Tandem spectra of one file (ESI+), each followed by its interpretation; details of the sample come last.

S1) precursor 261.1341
peak(196.9818, 11.3)
peak(155.0697, 100.0) C8H11O3+
peak(137.0590, 23.9) C8H9O2+
peak(130.0620, 10.1)
peak(127.0746, 25.2) C7H11O2+
peak(113.0604, 56.4) C6H9O2+
peak(111.0442, 34.1) C6H7O2+
peak(99.0458, 32.6) C5H7O2+
peak(83.0476, 14.1) C5H7O+
peak(80.9473, 11.1)
What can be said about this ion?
The ion is C12H21O6+. This ion alone may not settle the call. (p = 0.92). tR 2.8 min.

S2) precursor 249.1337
peak(187.0962, 27.7) C9H15O4+ loss of C2H6O2
peak(173.0800, 23.3) C8H13O4+ loss of C3H8O2
peak(155.0713, 46.3) C8H11O3+ loss of C3H10O3
peak(143.0705, 18.1) C7H11O3+
peak(137.0606, 9.1) C8H9O2+
peak(116.0776, 10.7)
peak(115.0756, 56.0) C6H11O2+
peak(112.0482, 10.8)
peak(111.0443, 100.0) C6H7O2+
peak(83.0511, 17.6) C5H7O+
What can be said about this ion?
Likely formula C11H20O6 ([M+H]+, ion C11H21O6+). (p = 0.94). tR 3.3 min.
Structure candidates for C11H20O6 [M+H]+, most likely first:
6-O-[2-(2-hydroxyethoxy)ethyl] 1-O-methyl hexanedioate, COC(=O)CCCCC(=O)OCCOCCO (in silico): 0.13
O=C(O)CCCCCC(=O)OCCOCCO (in silico): 0.04
not listed: 0.83

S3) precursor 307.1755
peak(305.1556, 8.4)
peak(217.1076, 26.7) C10H17O5+ loss of C4H10O2
peak(173.0816, 76.9) C8H13O4+
peak(156.0722, 9.4)
peak(155.0700, 100.0) C8H11O3+
peak(129.0551, 23.3) C6H9O3+
peak(112.0473, 19.2)
peak(111.0436, 76.0) C6H7O2+
peak(101.0605, 34.5) C5H9O2+
peak(83.0495, 19.3) C5H7O+
Which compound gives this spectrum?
Likely formula C14H26O7 ([M+H]+, ion C14H27O7+). Class: Fatty Acyls. (p = 0.95). tR 3.5 min.

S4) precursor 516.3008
peak(305.1596, 14.3)
peak(261.1339, 43.6) C12H21O6+
peak(239.0915, 11.1) C12H15O5+
peak(217.1067, 25.3) C10H17O5+
peak(174.0841, 11.0)
peak(173.0815, 100.0) C8H13O4+
peak(155.0711, 74.2) C8H11O3+
peak(133.0863, 21.0) C6H13O3+
peak(111.0443, 18.8) C6H7O2+
peak(89.0585, 10.5) C4H9O2+
Best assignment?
Likely formula C22H42O12 ([M+NH4]+, ion C22H46NO12+). (p = 0.94). tR 3.6 min.
Structure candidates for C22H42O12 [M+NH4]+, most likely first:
O=C(O)CCCCC(=O)OCCOCCOCCOCCOCCOCCOCCOCCO: 0.30
not listed: 0.70

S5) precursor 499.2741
peak(283.1156, 19.8)
peak(261.1331, 38.4) C12H21O6+
peak(239.0872, 18.1) C19H11+
peak(218.1108, 20.0)
peak(217.1050, 18.7) C10H17O5+
peak(185.0810, 14.6) C9H13O4+
peak(173.0811, 92.0) C8H13O4+
peak(156.0724, 17.3)
peak(155.0708, 100.0) C8H11O3+
peak(111.0436, 29.2) C6H7O2+
Identity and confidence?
The ion is C22H43O12+. This ion alone may not settle the call. (p = 0.94). tR 3.6 min.

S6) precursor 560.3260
peak(481.2620, 19.4) C22H41O11+ loss of C2H9NO2
peak(305.1573, 23.2)
peak(261.1330, 54.1) C12H21O6+
peak(217.1073, 50.1) C10H17O5+
peak(211.0218, 18.0) C9H7O6+
peak(173.0804, 100.0) C8H13O4+
peak(156.0728, 19.9)
peak(155.0709, 79.9) C8H11O3+
peak(133.0870, 26.1) C6H13O3+
peak(111.0429, 20.2) C6H7O2+
Best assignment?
The ion is C24H50NO13+. This ion alone may not settle the call. (p = 0.95). tR 3.7 min.

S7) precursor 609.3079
peak(609.3086, 100.0) precursor
peak(375.1984, 0.9)
peak(235.0997, 0.6)
peak(193.0669, 0.5) C14H9O+
peak(191.0721, 1.7) C11H11O3+
peak(173.0810, 0.6) C8H13O4+
peak(147.1014, 1.1) C7H15O3+
peak(147.0481, 3.2)
peak(103.0765, 3.6) C5H11O2+
peak(103.0216, 0.9)
What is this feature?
Likely formula C26H50O14 ([M+Na]+, ion C26H50NaO14+). This ion alone may not settle the call. (p = 0.92). tR 3.7 min.

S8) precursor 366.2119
peak(349.1849, 11.9) C16H29O8+ loss of NH3
peak(261.1344, 17.0) C12H21O6+
peak(217.1071, 26.2) C10H17O5+
peak(174.0842, 7.0)
peak(173.0813, 44.3) C8H13O4+
peak(156.0739, 12.1)
peak(155.0707, 100.0) C8H11O3+
peak(127.0757, 11.4) C7H11O2+
peak(111.0446, 24.2) C6H7O2+
peak(83.0485, 5.4) C5H7O+
Best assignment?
Likely formula C16H28O8 ([M+NH4]+, ion C16H32NO8+). (p = 0.97). tR 3.8 min.

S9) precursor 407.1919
peak(405.2379, 9.0)
peak(404.2324, 7.3)
peak(261.1340, 8.9) C12H21O6+
peak(217.1077, 17.6) C10H17O5+
peak(174.0839, 10.6)
peak(173.0818, 100.0) C8H13O4+
peak(156.0743, 5.8)
peak(155.0715, 48.6) C8H11O3+
peak(111.0445, 18.0) C6H7O2+
peak(101.0607, 9.0) C5H9O2+
Annotation?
Likely formula C18H30O10 ([M+H]+, ion C18H31O10+). (p = 0.97). tR 4.0 min.

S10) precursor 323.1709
peak(217.1078, 54.5) C10H17O5+
peak(174.0856, 12.1)
peak(173.0815, 96.0) C8H13O4+
peak(156.0720, 7.7)
peak(155.0707, 100.0) C8H11O3+
peak(129.0552, 8.0) C6H9O3+
peak(127.0764, 12.8) C7H11O2+
peak(111.0444, 62.9) C6H7O2+
peak(101.0602, 14.3) C5H9O2+
peak(83.0502, 10.8) C5H7O+
Identity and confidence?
The ion is C14H27O8+. Class: Fatty Acyls. (p = 0.98). tR 4.0 min.

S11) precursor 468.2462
peak(433.2076, 20.9) C20H33O10+ loss of H2O + NH3
peak(389.1809, 7.1) C18H29O9+ loss of C2H9NO2
peak(261.1343, 11.4) C12H21O6+
peak(218.1111, 7.2)
peak(217.1089, 80.4) C10H17O5+
peak(181.0633, 10.1) C13H9O+
peak(174.0854, 7.6)
peak(173.0826, 100.0) C8H13O4+
peak(155.0719, 79.7) C8H11O3+
peak(111.0449, 22.2) C6H7O2+
What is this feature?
Likely formula C20H34O11 ([M+NH4]+, ion C20H38NO11+). Class: Carboxylic acids and derivatives. (p = 0.97). tR 4.0 min.
Structure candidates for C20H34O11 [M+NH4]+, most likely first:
O=C(O)CCCCC(=O)OCCOCCOCCOCCOC(=O)CCCCC(=O)O: 0.07
O=C(CCCCC(=O)OCCOCCOC(=O)CCCCC(=O)OCCO)OCCO (in silico): 0.05
not listed: 0.88

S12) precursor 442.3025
peak(442.3017, 14.0) precursor
peak(173.1183, 8.3) C9H17O3+
peak(147.1018, 19.0) C7H15O3+
peak(133.0870, 19.9) C6H13O3+
peak(129.0916, 18.7) C7H13O2+
peak(117.0910, 9.6) C6H13O2+
peak(103.0759, 100.0) C5H11O2+
peak(89.0604, 10.4) C4H9O2+
peak(87.0450, 24.6) C4H7O2+
peak(85.0648, 10.2) C5H9O+
Annotation?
Likely formula C20H40O9 ([M+NH4]+, ion C20H44NO9+). (p = 0.91). tR 4.0 min.
Structure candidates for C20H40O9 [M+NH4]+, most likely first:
C=CCOCCOCCOCCOCCOCCOCCOCCOCCOC: 0.44
COCCOCCOCCOCCOCCOCCOCCC(=O)OC(C)(C)C: 0.04
C=C(C)OCCOCCOCCOCCOCCOCCOCCOCCOC (in silico): 0.03
not listed: 0.49

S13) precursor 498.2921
peak(481.2640, 13.1) C22H41O11+ loss of NH3
peak(305.1597, 15.7) C14H25O7+
peak(262.1368, 7.0)
peak(261.1335, 42.7) C12H21O6+
peak(217.1080, 36.2) C10H17O5+
peak(174.0851, 6.2)
peak(173.0816, 74.7) C8H13O4+
peak(156.0741, 9.3)
peak(155.0713, 100.0) C8H11O3+
peak(111.0442, 15.9) C6H7O2+
Best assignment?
Likely formula C22H40O11 ([M+NH4]+, ion C22H44NO11+). Class: Carboxylic acids and derivatives. (p = 0.92). tR 4.1 min.

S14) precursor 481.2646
peak(479.2804, 7.7)
peak(261.1327, 16.3) C12H21O6+
peak(217.1074, 21.8) C10H17O5+
peak(199.0969, 8.1) C10H15O4+
peak(173.0811, 53.8) C8H13O4+
peak(156.0737, 13.3)
peak(155.0711, 100.0) C8H11O3+
peak(137.0591, 9.5) C8H9O2+
peak(127.0766, 7.8) C7H11O2+
peak(111.0435, 20.8) C6H7O2+
What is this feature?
Likely formula C22H40O11 ([M+H]+, ion C22H41O11+). (p = 0.90). tR 4.1 min.
Structure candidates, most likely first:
O=C1CCCCC(=O)OCCOCCOCCOCCOCCOCCOCCOCCO1 as [M+H]+ (in silico): 0.09
O=C(CCCCC(=O)OCCOCCOCCOCCO)OCCOCCOCCOCCO as [M+H-H2O]+: 0.04
not listed: 0.87

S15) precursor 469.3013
peak(433.2061, 32.2)
peak(261.1343, 17.0)
peak(218.1101, 18.2)
peak(217.1085, 82.2) C10H17O5+
peak(174.0861, 23.2)
peak(173.0812, 91.3) C8H13O4+
peak(155.0704, 100.0) C8H11O3+
peak(111.0445, 30.8) C6H7O2+
peak(103.0758, 49.1) C5H11O2+
peak(87.0438, 20.1) C4H7O2+
Identity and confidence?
The ion is C22H45O10+. This ion alone may not settle the call. (p = 0.96). tR 4.1 min.

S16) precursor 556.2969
peak(434.2096, 13.0)
peak(433.2065, 57.7)
peak(389.1804, 12.7)
peak(261.1336, 30.9) C12H21O6+
peak(217.1078, 82.6) C10H17O5+
peak(199.0965, 8.4) C10H15O4+
peak(173.0816, 67.5) C8H13O4+
peak(156.0737, 9.3)
peak(155.0710, 100.0) C8H11O3+
peak(111.0444, 14.6) C6H7O2+
Best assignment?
Likely formula C24H42O13 ([M+NH4]+, ion C24H46NO13+). Class: Carboxylic acids and derivatives. (p = 0.98). tR 4.1 min.
Structure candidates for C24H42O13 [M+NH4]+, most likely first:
O=C(CCCCC(=O)OCCOCCOC(=O)CCCCC(=O)OCCOCCO)OCCOCCO (in silico): 0.18
not listed: 0.82

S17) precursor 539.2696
peak(537.3135, 17.5)
peak(536.3111, 40.6)
peak(525.2891, 11.5)
peak(433.2057, 9.3) C20H33O10+
peak(305.1597, 18.2) C14H25O7+
peak(261.1340, 42.7) C12H21O6+
peak(217.1077, 50.2) C10H17O5+
peak(173.0811, 70.9) C8H13O4+
peak(155.0713, 100.0) C8H11O3+
peak(111.0444, 16.0) C6H7O2+
What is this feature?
Likely formula C24H42O13 ([M+H]+, ion C24H43O13+). (p = 0.95). tR 4.2 min.
Structure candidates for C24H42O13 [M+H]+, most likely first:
O=C(CCCCC(=O)OCCOCCOC(=O)CCCCC(=O)OCCOCCO)OCCOCCO (in silico): 0.13
not listed: 0.87

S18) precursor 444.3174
peak(444.3166, 19.5) precursor
peak(442.1787, 10.9)
peak(427.2887, 10.1) C20H43O9+ loss of NH3
peak(177.1129, 14.4) C8H17O4+
peak(147.1026, 22.8) C7H15O3+
peak(133.0844, 24.1) C6H13O3+
peak(131.1068, 56.2) C7H15O2+
peak(117.0912, 25.0) C6H13O2+
peak(103.0755, 100.0) C5H11O2+
peak(89.0594, 54.4) C4H9O2+
What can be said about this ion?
Likely formula C20H42O9 ([M+NH4]+, ion C20H46NO9+). Class: Organooxygen compounds. (p = 0.96). tR 4.2 min.
Structure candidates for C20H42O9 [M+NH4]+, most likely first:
CCCOCCOCCOCCOCCOCCOCCOCCOCCOC: 0.35
COCCOCCOCCOCCOCCOCCOCCOCCOC(C)C: 0.08
not listed: 0.57

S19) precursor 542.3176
peak(542.3160, 11.7) precursor
peak(525.2884, 17.4) C24H45O12+ loss of NH3
peak(305.1599, 25.5) C14H25O7+
peak(261.1338, 50.9) C12H21O6+
peak(217.1069, 47.0) C10H17O5+
peak(199.0971, 10.9) C10H15O4+
peak(173.0813, 87.5) C8H13O4+
peak(155.0709, 100.0) C8H11O3+
peak(137.0600, 10.8) C8H9O2+
peak(111.0450, 15.2) C6H7O2+
What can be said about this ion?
Likely formula C24H44O12 ([M+NH4]+, ion C24H48NO12+). Class: Carboxylic acids and derivatives. (p = 0.93). tR 4.2 min.

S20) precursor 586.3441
peak(586.3434, 15.4) precursor
peak(569.3157, 15.7) C26H49O13+ loss of NH3
peak(349.1852, 12.2) C16H29O8+
peak(305.1596, 23.6) C14H25O7+
peak(261.1339, 51.1) C12H21O6+
peak(217.1078, 43.2) C10H17O5+
peak(199.0971, 10.0) C10H15O4+
peak(173.0818, 77.6) C8H13O4+
peak(155.0714, 100.0) C8H11O3+
peak(111.0444, 11.3) C6H7O2+
Which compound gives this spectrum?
Likely formula C26H48O13 ([M+NH4]+, ion C26H52NO13+). (p = 0.91). tR 4.2 min.

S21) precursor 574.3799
peak(574.3788, 48.7) precursor
peak(177.1112, 13.2) C8H17O4+
peak(173.1175, 18.7) C9H17O3+
peak(147.1016, 32.3) C7H15O3+
peak(133.0860, 33.4) C6H13O3+
peak(129.0911, 29.4) C7H13O2+
peak(103.0757, 100.0) C5H11O2+
peak(89.0607, 9.5) C4H9O2+
peak(87.0443, 34.9) C4H7O2+
peak(85.0648, 10.5) C5H9O+
Which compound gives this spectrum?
Likely formula C26H52O12 ([M+NH4]+, ion C26H56NO12+). (p = 0.92). tR 4.2 min.
Structure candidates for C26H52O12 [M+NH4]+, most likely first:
C=CCOCCOCCOCCOCCOCCOCCOCCOCCOCCOCCOCCOC: 0.50
COCCOCCOCCOCCOCCOCCOCCOCCOCCOCCOC1CCCCO1: 0.06
COCCOCCOCCOCCOCCOCCOCCOCCOCCOCCC(=O)OC(C)(C)C: 0.05
not listed: 0.39

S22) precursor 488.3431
peak(488.3413, 17.0) precursor
peak(486.7747, 11.6)
peak(251.0814, 18.8)
peak(177.1108, 12.6) C8H17O4+
peak(147.1027, 26.9) C7H15O3+
peak(133.0866, 15.3) C6H13O3+
peak(131.1062, 33.5) C7H15O2+
peak(117.0912, 13.3) C6H13O2+
peak(103.0759, 100.0) C5H11O2+
peak(89.0599, 32.9) C4H9O2+
Identity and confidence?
Likely formula C22H46O10 ([M+NH4]+, ion C22H50NO10+). Class: Organooxygen compounds. (p = 0.96). tR 4.2 min.
Structure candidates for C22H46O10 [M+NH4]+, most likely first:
CCCOCCOCCOCCOCCOCCOCCOCCOCCOCCOC: 0.49
COCCOCCOCCOCCOCCOCCOCCOCCOCCOC(C)C: 0.14
not listed: 0.37

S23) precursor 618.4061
peak(618.4041, 67.9) precursor
peak(558.0159, 20.9)
peak(540.0063, 54.1)
peak(477.9895, 21.2)
peak(173.1174, 20.5) C9H17O3+
peak(147.1026, 44.8) C7H15O3+
peak(133.0864, 32.9) C6H13O3+
peak(129.0907, 33.8) C7H13O2+
peak(103.0760, 100.0) C5H11O2+
peak(87.0448, 24.5) C4H7O2+
What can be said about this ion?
Likely formula C28H56O13 ([M+NH4]+, ion C28H60NO13+). (p = 0.98). tR 4.3 min.
Structure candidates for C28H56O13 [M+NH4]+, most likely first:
C=CCOCCOCCOCCOCCOCCOCCOCCOCCOCCOCCOCCOCCOC: 0.25
not listed: 0.75

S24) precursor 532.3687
peak(532.3660, 42.4) precursor
peak(177.1123, 9.4) C8H17O4+
peak(175.1340, 9.0) C9H19O3+
peak(147.1016, 30.3) C7H15O3+
peak(133.0868, 25.1) C6H13O3+
peak(131.1062, 29.2) C7H15O2+
peak(117.0923, 9.2) C6H13O2+
peak(103.0762, 100.0) C5H11O2+
peak(89.0602, 33.6) C4H9O2+
peak(87.0812, 9.9) C5H11O+
Annotation?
Likely formula C24H50O11 ([M+NH4]+, ion C24H54NO11+). Class: Organooxygen compounds. (p = 0.95). tR 4.3 min.
Structure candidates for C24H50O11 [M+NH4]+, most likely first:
CCCOCCOCCOCCOCCOCCOCCOCCOCCOCCOCCOC: 0.30
COCCOCCOCCOCCOCCOCCOCCOCCOCCOCCOC(C)C: 0.27
not listed: 0.43

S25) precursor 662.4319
peak(662.4296, 100.0) precursor
peak(177.1132, 19.7) C8H17O4+
peak(173.1178, 18.2) C9H17O3+
peak(147.1024, 52.1) C7H15O3+
peak(133.0869, 21.9) C6H13O3+
peak(129.0919, 32.6) C7H13O2+
peak(117.0905, 13.7) C6H13O2+
peak(103.0759, 98.4) C5H11O2+
peak(89.0604, 14.9) C4H9O2+
peak(87.0450, 31.1) C4H7O2+
Which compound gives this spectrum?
Likely formula C30H60O14 ([M+NH4]+, ion C30H64NO14+). (p = 0.97). tR 4.3 min.
Structure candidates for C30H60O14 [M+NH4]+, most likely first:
C=CCOCCOCCOCCOCCOCCOCCOCCOCCOCCOCCOCCOCCOCCOC: 0.18
C=C(C)OCCOCCOCCOCCOCCOCCOCCOCCOCCOCCOCCOCCOCCOC (in silico): 0.03
not listed: 0.79

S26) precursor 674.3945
peak(674.3960, 26.6) precursor
peak(657.3699, 18.5) C30H57O15+ loss of NH3
peak(349.1858, 18.6) C16H29O8+
peak(305.1588, 31.7) C14H25O7+
peak(261.1336, 98.9) C12H21O6+
peak(217.1072, 67.0) C10H17O5+
peak(173.0811, 87.0) C8H13O4+
peak(155.0704, 100.0) C8H11O3+
peak(133.0868, 25.1) C6H13O3+
peak(111.0441, 13.9) C6H7O2+
Which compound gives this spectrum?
Likely formula C30H56O15 ([M+NH4]+, ion C30H60NO15+). (p = 0.90). tR 4.3 min.

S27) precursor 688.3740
peak(653.3294, 24.5)
peak(390.1841, 19.1)
peak(389.1792, 57.7)
peak(305.1580, 19.5) C14H25O7+
peak(261.1336, 61.1) C12H21O6+
peak(217.1073, 72.9) C10H17O5+
peak(173.0805, 100.0) C8H13O4+
peak(155.0701, 98.5) C8H11O3+
peak(111.0443, 19.4) C6H7O2+
peak(103.0758, 26.4) C5H11O2+
Best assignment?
Likely formula C30H54O16 ([M+NH4]+, ion C30H58NO16+). Class: Carboxylic acids and derivatives. (p = 0.96). tR 4.4 min.
Structure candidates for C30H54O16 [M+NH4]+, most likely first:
O=C(O)CCCCC(=O)OCCOCCOCCOCCOCCOCCOCCOCCOCCOC(=O)CCCCC(=O)O: 0.26
not listed: 0.74

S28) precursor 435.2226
peak(417.2108, 16.2) C20H33O9+ loss of H2O
peak(345.1555, 9.9) C16H25O8+ loss of C4H10O2
peak(217.1066, 68.6) C10H17O5+
peak(201.1124, 51.7) C10H17O4+
peak(183.1036, 17.8) C10H15O3+
peak(173.0812, 100.0) C8H13O4+
peak(155.0708, 60.3) C8H11O3+
peak(129.0550, 51.0) C6H9O3+
peak(111.0442, 79.9) C6H7O2+
peak(101.0601, 37.3) C5H9O2+
What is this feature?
Likely formula C20H34O10 ([M+H]+, ion C20H35O10+). Class: Carboxylic acids and derivatives. (p = 0.92). tR 4.4 min.

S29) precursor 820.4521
peak(477.2317, 35.4)
peak(433.2081, 28.0) C20H33O10+
peak(390.1830, 23.6)
peak(389.1805, 100.0) C18H29O9+
peak(305.1599, 26.1) C14H25O7+
peak(261.1336, 72.5) C12H21O6+
peak(217.1072, 60.2) C10H17O5+
peak(173.0810, 87.0) C8H13O4+
peak(155.0709, 83.2) C8H11O3+
peak(133.0869, 31.1) C6H13O3+
What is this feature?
Likely formula C36H66O19 ([M+NH4]+, ion C36H70NO19+). (p = 0.91). tR 4.4 min.

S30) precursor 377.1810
peak(217.1068, 30.2) C10H17O5+
peak(188.0997, 17.1)
peak(187.0969, 100.0) C9H15O4+
peak(173.0818, 90.7) C8H13O4+
peak(156.0719, 13.2)
peak(155.0709, 73.8) C8H11O3+
peak(143.0709, 26.0) C7H11O3+
peak(115.0758, 32.4) C6H11O2+
peak(111.0444, 93.6) C6H7O2+
peak(83.0486, 13.4) C5H7O+
Which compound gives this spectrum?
Likely formula C17H28O9 ([M+H]+, ion C17H29O9+). (p = 0.92). tR 4.5 min.

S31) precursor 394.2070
peak(217.1092, 26.1) C10H17O5+
peak(188.1011, 11.5)
peak(187.0967, 100.0) C9H15O4+
peak(173.0817, 77.5) C8H13O4+
peak(155.0704, 75.0) C8H11O3+
peak(143.0703, 17.4) C7H11O3+
peak(129.0533, 13.5) C6H9O3+
peak(115.0746, 39.7) C6H11O2+
peak(111.0443, 49.0) C6H7O2+
peak(101.0580, 7.6) C5H9O2+
Best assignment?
Likely formula C17H28O9 ([M+NH4]+, ion C17H32NO9+). (p = 0.93). tR 4.5 min.
Structure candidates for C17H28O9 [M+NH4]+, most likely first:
COC(=O)CCCCC(=O)OCCOCCOC(=O)CCCCC(=O)O (in silico): 0.14
not listed: 0.86

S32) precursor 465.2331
peak(261.1330, 14.9) C12H21O6+
peak(217.1082, 49.5) C10H17O5+
peak(188.0999, 9.2)
peak(187.0972, 77.1) C9H15O4+
peak(173.0813, 52.7) C8H13O4+
peak(156.0743, 10.9)
peak(155.0714, 100.0) C8H11O3+
peak(143.0711, 17.8) C7H11O3+
peak(115.0752, 19.1) C6H11O2+
peak(111.0444, 53.5) C6H7O2+
Best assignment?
Likely formula C21H36O11 ([M+H]+, ion C21H37O11+). Class: Carboxylic acids and derivatives. (p = 0.92). tR 4.5 min.

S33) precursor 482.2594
peak(433.2068, 17.7) C20H33O10+ loss of CH7NO
peak(261.1335, 25.2) C12H21O6+
peak(252.0945, 16.6)
peak(217.1078, 73.4) C10H17O5+
peak(187.0973, 97.5) C9H15O4+
peak(173.0814, 74.5) C8H13O4+
peak(155.0711, 100.0) C8H11O3+
peak(143.0707, 29.1) C7H11O3+
peak(115.0757, 14.2) C6H11O2+
peak(111.0446, 55.5) C6H7O2+
Which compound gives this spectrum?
Likely formula C21H36O11 ([M+NH4]+, ion C21H40NO11+). (p = 0.96). tR 4.6 min.

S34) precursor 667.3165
peak(649.3053, 18.2) C30H49O15+ loss of H2O
peak(434.2103, 14.7)
peak(433.2065, 71.2) C20H33O10+
peak(389.1805, 31.0) C18H29O9+
peak(261.1333, 18.9) C12H21O6+
peak(218.1112, 12.1)
peak(217.1079, 96.8) C10H17O5+
peak(173.0816, 83.9) C8H13O4+
peak(155.0711, 100.0) C8H11O3+
peak(111.0440, 13.9) C6H7O2+
What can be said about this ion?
Likely formula C30H50O16 ([M+H]+, ion C30H51O16+). (p = 0.97). tR 4.7 min.

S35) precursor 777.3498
peak(777.3502, 100.0) precursor
peak(689.2934, 0.6) C30H50NaO16+ loss of C4H8O2
peak(434.2072, 0.6)
peak(433.2060, 0.8)
peak(261.1375, 0.7)
peak(217.1081, 0.8) C10H17O5+
peak(155.0704, 1.1) C8H11O3+
What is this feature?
The ion is C34H58NaO18+. This ion alone may not settle the call. (p = 0.93). tR 4.8 min.

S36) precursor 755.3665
peak(753.3008, 21.7)
peak(752.3760, 19.5)
peak(649.3063, 37.8) C30H49O15+
peak(477.2297, 19.1) C22H37O11+
peak(434.2108, 28.1)
peak(433.2059, 100.0) C20H33O10+
peak(261.1327, 43.6) C12H21O6+
peak(217.1071, 83.8) C10H17O5+
peak(173.0819, 56.3) C8H13O4+
peak(155.0708, 73.4) C8H11O3+
Best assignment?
The ion is C34H59O18+. (p = 0.95). tR 4.8 min.

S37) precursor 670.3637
peak(654.3387, 18.0)
peak(653.3338, 43.6) C30H53O15+ loss of NH3
peak(521.2585, 21.9) C24H41O12+
peak(477.2313, 18.6) C22H37O11+
peak(433.2058, 37.7) C20H33O10+
peak(389.1804, 33.1) C18H29O9+
peak(261.1337, 36.4) C12H21O6+
peak(217.1077, 71.6) C10H17O5+
peak(173.0811, 57.1) C8H13O4+
peak(155.0710, 100.0) C8H11O3+
What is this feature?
Likely formula C30H52O15 ([M+NH4]+, ion C30H56NO15+). Class: Carboxylic acids and derivatives. (p = 0.92). tR 4.9 min.

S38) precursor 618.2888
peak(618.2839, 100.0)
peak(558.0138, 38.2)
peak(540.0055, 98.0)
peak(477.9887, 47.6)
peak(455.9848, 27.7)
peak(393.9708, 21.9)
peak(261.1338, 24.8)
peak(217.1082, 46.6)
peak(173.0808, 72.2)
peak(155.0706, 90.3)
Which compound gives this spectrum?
No confident match or formula. tR 5.3 min.

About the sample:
Mass spectrometer: maXis
Method: C18 reversed phase, positive mode, LC-MS/MS, maXis Impact
Run type: blank
Study: Swab background analysis of catchall buccal swabs
Accession: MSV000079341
